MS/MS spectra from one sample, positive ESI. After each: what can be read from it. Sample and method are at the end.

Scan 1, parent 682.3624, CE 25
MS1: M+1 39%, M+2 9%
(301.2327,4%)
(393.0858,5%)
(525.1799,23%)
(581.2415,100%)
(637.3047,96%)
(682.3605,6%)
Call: Unknown. Retention time: 138 s.

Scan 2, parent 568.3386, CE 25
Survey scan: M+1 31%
(86.0968,4%) (C5H12N+)
(104.1071,6%) (C5H14NO+)
(184.0729,100%) (C5H15NO4P+)
(568.3387,4%) (C30H51NO7P+ precursor)
Call: [M+H]+ of LPC 22:6, C30H50NO7P (rule-based lipid annotation). Retention time: 139 s.

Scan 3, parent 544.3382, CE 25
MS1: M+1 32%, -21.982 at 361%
(86.0969,6%) (C5H12N+)
(104.1072,16%) (C5H14NO+)
(146.9815,5%)
(184.0730,100%) (C5H15NO4P+)
(485.2627,18%)
(544.3373,10%) (C28H51NO7P+ precursor)
Call: [M+H]+ of LPC 20:4, C28H50NO7P. Retention time: 138 s.

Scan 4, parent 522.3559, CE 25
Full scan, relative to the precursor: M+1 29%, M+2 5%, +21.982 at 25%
(86.0967,4%) (C5H12N+)
(104.1071,44%) (C5H14NO+)
(184.0728,100%) (C5H15NO4P+)
(504.3431,8%)
(522.3543,27%) (C26H53NO7P+ precursor)
Call: lysophosphatidylcholine; LPC 18:1; C26H52NO7P; [M+H]+. Retention time: 136 s.

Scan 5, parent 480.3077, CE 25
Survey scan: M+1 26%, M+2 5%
(155.0101,4%) (C3H8O5P+)
(308.2942,7%) (C20H38NO+)
(339.2885,100%) (C21H39O3+)
Call: Level 3: LPE 18:1 | C23H46NO7P | [M+H]+. Retention time: 136 s.

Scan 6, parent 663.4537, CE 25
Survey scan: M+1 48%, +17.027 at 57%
(439.2020,22%) (C26H32O4P+)
(495.2650,100%) (C30H40O4P+)
(551.3275,72%) (C34H48O4P+)
(607.3907,41%) (C38H56O4P+ (loss of C4H8))
(663.4576,13%) (C42H64O4P+ precursor)
Call: [M+H]+ of Tris(2,4-di-tert-butylphenyl)phosphate (C42H63O4P); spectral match. CC(C)(C)c1ccc(OP(=O)(Oc2ccc(C(C)(C)C)cc2C(C)(C)C)Oc2ccc(C(C)(C)C)cc2C(C)(C)C)c(C(C)(C)C)c1. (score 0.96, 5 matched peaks). Retention time: 137 s.

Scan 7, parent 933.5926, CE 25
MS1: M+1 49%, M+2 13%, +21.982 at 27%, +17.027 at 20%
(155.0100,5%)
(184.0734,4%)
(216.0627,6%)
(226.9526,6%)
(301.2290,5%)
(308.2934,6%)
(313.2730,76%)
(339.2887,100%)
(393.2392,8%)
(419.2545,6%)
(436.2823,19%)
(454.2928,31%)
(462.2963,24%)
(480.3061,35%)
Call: No annotation. Retention time: 135 s.

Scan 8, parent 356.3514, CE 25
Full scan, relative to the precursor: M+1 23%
(89.0844,1%)
(89.0914,1%)
(106.0866,1%) (C4H12NO2+)
(297.2781,1%) (C19H37O2+ (loss of C3H9N))
(338.3412,1%) (C22H44NO+ (loss of H2O))
(356.3513,100%) (C22H46NO2+ precursor)
Call: Ion formula probably C22H46NO2+. Retention time: 138 s.
Candidates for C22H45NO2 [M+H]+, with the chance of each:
  n-oleyldiethanolamine, CCCCCCCCC=CCCCCCCCCN(CCO)CCO (0.48)
  something else (0.52)

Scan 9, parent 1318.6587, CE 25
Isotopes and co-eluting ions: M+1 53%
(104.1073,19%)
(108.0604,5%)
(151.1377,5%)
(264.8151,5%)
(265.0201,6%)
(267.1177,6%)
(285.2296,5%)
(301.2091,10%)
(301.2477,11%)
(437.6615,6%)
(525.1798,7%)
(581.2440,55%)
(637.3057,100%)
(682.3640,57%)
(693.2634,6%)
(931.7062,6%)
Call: Unknown. Retention time: 135 s.

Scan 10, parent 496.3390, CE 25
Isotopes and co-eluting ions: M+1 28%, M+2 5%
(86.0968,5%) (C5H12N+)
(104.1072,71%) (C5H14NO+)
(184.0730,100%) (C5H15NO4P+)
(478.3292,14%) (C24H49NO6P+ (loss of H2O))
(496.3387,41%) (C24H51NO7P+ precursor)
Call: [M+H]+ of LPC 16:0, C24H50NO7P (rule-based lipid annotation). Branching and the place of the chain on the backbone are not determined. Retention time: 137 s.

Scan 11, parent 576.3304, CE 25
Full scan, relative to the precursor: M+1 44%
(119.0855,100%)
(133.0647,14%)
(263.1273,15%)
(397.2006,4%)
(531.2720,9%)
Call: Unknown. Retention time: 137 s.

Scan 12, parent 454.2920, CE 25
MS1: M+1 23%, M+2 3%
(155.0100,5%) (C3H8O5P+)
(282.2784,6%) (C18H36NO+)
(313.2729,100%) (C19H37O3+)
(393.2387,5%)
Call: lysophosphatidylethanolamine; LPE 16:0; C21H44NO7P; [M+H]+. May be an in-source fragment of scan 7. Retention time: 137 s.

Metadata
Organism or sample type: Mus musculus
Mass spectrometer: Thermo Q Exactive Plus Orbitrap
Sample: time: 3 h NAC; treatment: 24 h fasting then N-acetylcysteine; material: liver; genotype: wild type; method: positive mode, reversed phase C18; chromatography: Reversed phase; ACQUITY UPLC CSH C18 (100 x 2.1mm,1.7um)
Dataset: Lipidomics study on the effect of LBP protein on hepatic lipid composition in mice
